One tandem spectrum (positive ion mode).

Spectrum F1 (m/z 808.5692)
- abundant: 184.076
- less abundant: 185.079 / 537.391 [C28H58O7P+] / 808.568 [C42H83NO11P+ precursor]
- low abundance: 108.075 / 165.096 / 184.208 / 186.079 / 405.112 / 441.190 / 481.188 / 502.337 [C26H48NO8+] / 538.398 / 539.392 [C31H55O7+] / 691.482 / 773.559 / 790.562 [C42H81NO10P+ (loss of H2O)] / 791.560
Which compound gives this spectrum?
C42H83NO11P+; most likely C42H82NO11P as [M+H]+. No structure assigned. Elutes at 471 s.
Chance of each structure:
  CCCCCCCCCCCCCCCC(=O)OCC(COP(=O)([O-])OCC[N+](C)(C)C)OC(=O)CCCCCCCC1OOC(CCCCCCCC)O1 as [M+H]+, p=49%
  CCCCCCCCCCCCCCCC(=O)OCC(COP(=O)(O)OCC[N+](C)(C)C)OC(=O)CCCCCCCC1OOOC1CCCCCCCC as [M]+, p=5%
  something else, p=46%

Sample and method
Organism: Mus musculus
Mass spectrometer: maXis
Genotype: germ free
Method: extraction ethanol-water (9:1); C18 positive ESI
Extract: ethanol-water (9:1)
Sex: female
Health: healthy
Study: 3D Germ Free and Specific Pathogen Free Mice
